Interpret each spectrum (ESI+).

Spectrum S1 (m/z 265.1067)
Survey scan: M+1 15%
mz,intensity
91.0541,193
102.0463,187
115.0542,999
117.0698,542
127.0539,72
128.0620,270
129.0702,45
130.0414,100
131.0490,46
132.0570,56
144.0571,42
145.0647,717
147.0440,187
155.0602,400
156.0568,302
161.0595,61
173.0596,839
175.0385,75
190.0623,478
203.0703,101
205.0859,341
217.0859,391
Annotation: Ion formula C14H17O5+; adduct and structure open. It comes off at 380 s. Collision energy 60.
Peaks:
  91.0541 C7H7+
  102.0463 C8H6+•
  115.0542 C9H7+
  117.0698 C9H9+
  127.0539 C10H7+
  128.0620 C10H8+•
  129.0702 C10H9+
  130.0414 C9H6O+•
  131.0490 C9H7O+
  145.0647 C10H9O+
  147.0440 C9H7O2+
  156.0568 C11H8O+•
  161.0595 C10H9O2+
  173.0596 C11H9O2+ loss of C3H8O3
  175.0385 C10H7O3+ loss of C4H10O2
  190.0623 C11H10O3+•
  203.0703 C12H11O3+ loss of C2H6O2
  205.0859 C12H13O3+ loss of C2H4O2
  217.0859 C13H13O3+ loss of CH4O2

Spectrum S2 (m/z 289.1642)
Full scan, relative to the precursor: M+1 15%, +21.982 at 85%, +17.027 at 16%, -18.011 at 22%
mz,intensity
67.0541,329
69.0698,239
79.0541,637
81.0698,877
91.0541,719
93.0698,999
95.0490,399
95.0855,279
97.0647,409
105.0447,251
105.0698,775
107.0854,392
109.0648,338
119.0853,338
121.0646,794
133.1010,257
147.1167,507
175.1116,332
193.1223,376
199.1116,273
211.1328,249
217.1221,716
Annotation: Likely formula C14H24O6 ([M+H]+, ion C14H25O6+). It comes off at 380 s. Collision energy 60.
Candidates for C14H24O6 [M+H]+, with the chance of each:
  3,10-dihydroxy-4,9-dimethyldodec-6-enedioic acid, CC(CC=CCC(C)C(O)CC(=O)O)C(O)CC(=O)O: 0.30
  something else: 0.70
Peaks:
  67.0541 C5H7+
  69.0698 C5H9+
  79.0541 C6H7+
  81.0698 C6H9+
  91.0541 C7H7+
  93.0698 C7H9+
  95.0490 C6H7O+
  95.0855 C7H11+
  97.0647 C6H9O+
  105.0698 C8H9+
  107.0854 C8H11+
  109.0648 C7H9O+
  119.0853 C9H11+
  121.0646 C8H9O+
  133.1010 C10H13+
  147.1167 C11H15+
  175.1116 C12H15O+
  193.1223 C12H17O2+ loss of C2H8O4
  199.1116 C14H15O+ loss of H10O5
  211.1328 C12H19O3+ loss of C2H6O3
  217.1221 C14H17O2+ loss of H8O4

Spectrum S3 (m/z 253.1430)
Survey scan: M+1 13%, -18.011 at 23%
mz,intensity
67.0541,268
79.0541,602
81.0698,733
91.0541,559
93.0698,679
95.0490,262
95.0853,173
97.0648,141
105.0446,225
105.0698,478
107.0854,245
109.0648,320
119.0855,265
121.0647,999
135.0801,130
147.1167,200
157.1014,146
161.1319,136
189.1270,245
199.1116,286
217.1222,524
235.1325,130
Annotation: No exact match. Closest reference: Verrucarol, CC1=CC2OC3CC(O)C(C)(C2(CO)CC1)C31CO1 ([M+H]+ 267.1591), shifted by -14.0157 (-CH2). Likely C14H20O4, observed as [M+H]+. The link is tentative. It comes off at 381 s. Collision energy 60.
Peaks:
  67.0541 C5H7+
  79.0541 C6H7+
  81.0698 C6H9+
  91.0541 C7H7+
  93.0698 C7H9+
  95.0490 C6H7O+
  95.0853 C7H11+
  97.0648 C6H9O+
  105.0698 C8H9+
  107.0854 C8H11+
  109.0648 C7H9O+
  119.0855 C9H11+
  121.0647 C8H9O+
  135.0801 C9H11O+
  147.1167 C11H15+
  157.1014 C12H13+ loss of C2H8O4
  161.1319 C12H17+ loss of C2H4O4
  189.1270 C13H17O+ loss of CH2O2 + H2O
  199.1116 C14H15O+ loss of 3 H2O
  217.1222 C14H17O2+ loss of 2 H2O
  235.1325 C14H19O3+ loss of H2O

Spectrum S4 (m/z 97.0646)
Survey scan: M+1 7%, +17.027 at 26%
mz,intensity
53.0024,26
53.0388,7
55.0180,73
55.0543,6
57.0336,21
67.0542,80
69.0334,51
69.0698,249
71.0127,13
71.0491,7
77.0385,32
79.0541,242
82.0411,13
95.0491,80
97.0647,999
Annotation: Ion formula C6H9O+; adduct and structure open. May be an in-source fragment of S2. It comes off at 381 s. Collision energy 60.
Peaks:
  53.0024 C3HO+ loss of C3H8
  55.0180 C3H3O+ loss of C3H6
  57.0336 C3H5O+ loss of C3H4
  67.0542 C5H7+ loss of CH2O
  69.0334 C4H5O+ loss of C2H4
  69.0698 C5H9+ loss of CO
  79.0541 C6H7+ loss of H2O
  97.0647 C6H9O+ precursor

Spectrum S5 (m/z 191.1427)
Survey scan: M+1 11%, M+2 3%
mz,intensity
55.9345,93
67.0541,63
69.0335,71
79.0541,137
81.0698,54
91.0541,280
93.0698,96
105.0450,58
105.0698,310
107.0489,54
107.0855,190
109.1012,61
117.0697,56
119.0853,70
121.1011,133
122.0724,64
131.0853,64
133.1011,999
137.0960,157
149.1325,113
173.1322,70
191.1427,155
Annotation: Ion formula C13H19O+; adduct and structure open. It comes off at 382 s. Collision energy 60.
Peaks:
  67.0541 C5H7+
  69.0335 C4H5O+
  79.0541 C6H7+
  81.0698 C6H9+
  91.0541 C7H7+
  93.0698 C7H9+ loss of C6H10O
  105.0698 C8H9+ loss of C5H10O
  107.0489 C7H7O+ loss of C6H12
  107.0855 C8H11+ loss of C5H8O
  109.1012 C8H13+ loss of C5H6O
  117.0697 C9H9+ loss of C4H10O
  119.0853 C9H11+ loss of C4H8O
  121.1011 C9H13+ loss of C4H6O
  131.0853 C10H11+ loss of C3H8O
  133.1011 C10H13+ loss of C3H6O
  137.0960 C9H13O+ loss of C4H6
  149.1325 C11H17+ loss of C2H2O
  173.1322 C13H17+ loss of H2O
  191.1427 C13H19O+ precursor

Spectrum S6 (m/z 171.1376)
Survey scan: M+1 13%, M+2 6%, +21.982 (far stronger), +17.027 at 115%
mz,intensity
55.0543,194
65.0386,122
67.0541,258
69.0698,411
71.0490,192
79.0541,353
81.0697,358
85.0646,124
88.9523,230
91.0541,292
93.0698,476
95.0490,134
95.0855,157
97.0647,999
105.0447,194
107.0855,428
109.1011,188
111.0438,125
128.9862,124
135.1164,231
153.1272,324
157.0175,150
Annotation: Ion formula C10H19O2+; adduct and structure open. It comes off at 382 s. Collision energy 60.
Peaks:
  55.0543 C4H7+
  65.0386 C5H5+
  67.0541 C5H7+
  69.0698 C5H9+
  71.0490 C4H7O+
  79.0541 C6H7+ loss of C4H12O2
  81.0697 C6H9+ loss of C4H10O2
  85.0646 C5H9O+ loss of C5H10O
  91.0541 C7H7+ loss of C3H12O2
  93.0698 C7H9+ loss of C3H10O2
  95.0855 C7H11+ loss of C3H8O2
  97.0647 C6H9O+ loss of C4H10O
  107.0855 C8H11+ loss of C2H8O2
  109.1011 C8H13+ loss of C2H6O2
  135.1164 C10H15+ loss of 2 H2O
  153.1272 C10H17O+ loss of H2O

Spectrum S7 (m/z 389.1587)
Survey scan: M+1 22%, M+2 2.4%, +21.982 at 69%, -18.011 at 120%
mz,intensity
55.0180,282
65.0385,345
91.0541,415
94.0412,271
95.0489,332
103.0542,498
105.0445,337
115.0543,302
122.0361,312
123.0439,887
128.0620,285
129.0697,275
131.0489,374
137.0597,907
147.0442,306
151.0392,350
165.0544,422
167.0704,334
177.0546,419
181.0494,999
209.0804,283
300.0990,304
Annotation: Ion formula C21H25O7+; adduct and structure open. It comes off at 383 s. Collision energy 60.
Peaks:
  55.0180 C3H3O+
  65.0385 C5H5+
  91.0541 C7H7+
  94.0412 C6H6O+•
  95.0489 C6H7O+
  103.0542 C8H7+
  115.0543 C9H7+
  122.0361 C7H6O2+•
  123.0439 C7H7O2+
  128.0620 C10H8+•
  129.0697 C10H9+
  131.0489 C9H7O+
  137.0597 C8H9O2+
  147.0442 C9H7O2+
  151.0392 C8H7O3+
  165.0544 C9H9O3+
  167.0704 C9H11O3+
  177.0546 C10H9O3+
  181.0494 C9H9O4+
  209.0804 C11H13O4+
  300.0990 C17H16O5+•

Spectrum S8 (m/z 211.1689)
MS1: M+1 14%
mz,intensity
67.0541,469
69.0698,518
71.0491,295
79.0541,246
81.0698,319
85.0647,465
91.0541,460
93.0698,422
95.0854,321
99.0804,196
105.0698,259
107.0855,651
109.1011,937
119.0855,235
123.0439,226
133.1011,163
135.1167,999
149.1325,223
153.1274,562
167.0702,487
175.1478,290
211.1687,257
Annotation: Likely formula C13H22O2 ([M+H]+, ion C13H23O2+). It comes off at 384 s. Collision energy 60.
Peaks:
  67.0541 C5H7+
  69.0698 C5H9+
  71.0491 C4H7O+
  79.0541 C6H7+
  81.0698 C6H9+
  85.0647 C5H9O+
  91.0541 C7H7+
  93.0698 C7H9+
  95.0854 C7H11+
  99.0804 C6H11O+
  105.0698 C8H9+
  107.0855 C8H11+
  109.1011 C8H13+
  133.1011 C10H13+ loss of C3H10O2
  135.1167 C10H15+ loss of C3H8O2
  149.1325 C11H17+ loss of C2H6O2
  153.1274 C10H17O+ loss of C3H6O
  175.1478 C13H19+ loss of 2 H2O
  211.1687 C13H23O2+ precursor

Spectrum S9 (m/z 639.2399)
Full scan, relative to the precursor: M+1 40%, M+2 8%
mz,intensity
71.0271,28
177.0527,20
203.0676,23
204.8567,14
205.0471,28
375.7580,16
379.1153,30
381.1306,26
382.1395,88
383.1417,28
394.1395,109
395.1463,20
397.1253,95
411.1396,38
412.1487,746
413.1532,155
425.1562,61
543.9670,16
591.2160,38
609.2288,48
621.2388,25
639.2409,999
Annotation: Likely formula C32H40O12 ([M+Na]+, ion C32H40NaO12+). It comes off at 386 s. Collision energy 60.
Candidates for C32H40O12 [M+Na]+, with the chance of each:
  COc1cc(C(O)C(CO)Oc2c(OC)cc(C3Oc4c(OC)cc(CCCO)cc4C3CO)cc2OC)cc(OC)c1O (in silico): 0.17
  something else: 0.83
Peaks:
  382.1395 C20H23NaO6+•
  394.1395 C21H23NaO6+•
  397.1253 C20H22NaO7+
  412.1487 C21H25NaO7+•
  425.1562 C22H26NaO7+
  609.2288 C31H38NaO11+ loss of CH2O
  639.2409 C32H40NaO12+ precursor

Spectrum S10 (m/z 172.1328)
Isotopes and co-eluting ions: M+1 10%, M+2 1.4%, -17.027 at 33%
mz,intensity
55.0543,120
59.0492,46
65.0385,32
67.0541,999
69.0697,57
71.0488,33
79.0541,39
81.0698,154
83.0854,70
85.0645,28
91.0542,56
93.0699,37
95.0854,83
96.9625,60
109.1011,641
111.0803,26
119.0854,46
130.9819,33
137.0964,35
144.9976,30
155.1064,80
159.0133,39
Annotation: Ion formula C9H18NO2+; adduct and structure open. It comes off at 389 s. Collision energy 60.
Peaks:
  55.0543 C4H7+
  59.0492 C3H7O+
  67.0541 C5H7+
  69.0697 C5H9+
  81.0698 C6H9+ loss of C3H9NO2
  83.0854 C6H11+ loss of C3H7NO2
  91.0542 C7H7+ loss of C2H11NO2
  95.0854 C7H11+ loss of C2H7NO2
  109.1011 C8H13+ loss of CH5NO2
  119.0854 C9H11+ loss of 2 H2O + NH3
  155.1064 C9H15O2+ loss of NH3

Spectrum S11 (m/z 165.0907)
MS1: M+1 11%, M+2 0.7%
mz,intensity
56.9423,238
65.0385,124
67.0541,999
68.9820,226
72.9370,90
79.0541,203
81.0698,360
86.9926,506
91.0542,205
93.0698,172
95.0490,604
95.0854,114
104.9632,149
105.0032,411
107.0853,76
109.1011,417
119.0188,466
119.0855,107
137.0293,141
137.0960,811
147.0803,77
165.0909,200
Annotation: Ion formula C10H13O2+; adduct and structure open. It comes off at 389 s. Collision energy 60.
Peaks:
  65.0385 C5H5+
  67.0541 C5H7+ loss of C5H6O2
  79.0541 C6H7+ loss of C4H6O2
  81.0698 C6H9+ loss of C4H4O2
  91.0542 C7H7+ loss of C3H6O2
  93.0698 C7H9+ loss of C3H4O2
  95.0490 C6H7O+ loss of C4H6O
  95.0854 C7H11+ loss of C3H2O2
  107.0853 C8H11+ loss of C2H2O2
  109.1011 C8H13+ loss of C2O2
  119.0855 C9H11+ loss of CH2O2
  137.0960 C9H13O+ loss of CO
  147.0803 C10H11O+ loss of H2O
  165.0909 C10H13O2+ precursor

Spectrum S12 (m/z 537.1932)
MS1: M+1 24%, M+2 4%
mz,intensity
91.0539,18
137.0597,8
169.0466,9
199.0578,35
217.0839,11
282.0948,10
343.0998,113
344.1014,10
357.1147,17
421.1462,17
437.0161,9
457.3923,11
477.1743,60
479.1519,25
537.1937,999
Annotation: Likely formula C24H34O12 ([M+Na]+, ion C24H34NaO12+). It comes off at 389 s. Collision energy 60.
Peaks:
  91.0539 C7H7+
  137.0597 C8H9O2+
  169.0466 C6H10NaO4+
  199.0578 C7H12NaO5+
  217.0839 C11H14NaO3+
  343.0998 C13H20NaO9+
  357.1147 C14H22NaO9+
  421.1462 C19H26NaO9+
  477.1743 C24H29O10+ loss of H5NaO2
  479.1519 C21H28NaO11+ loss of C3H6O
  537.1937 C24H34NaO12+ precursor

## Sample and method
Species: Quercus ilex
MS platform: Thermo Q Exactive Orbitrap
Treatment: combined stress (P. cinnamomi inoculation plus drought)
Time: day 12
Method: positive mode
Material: leaf
Sample: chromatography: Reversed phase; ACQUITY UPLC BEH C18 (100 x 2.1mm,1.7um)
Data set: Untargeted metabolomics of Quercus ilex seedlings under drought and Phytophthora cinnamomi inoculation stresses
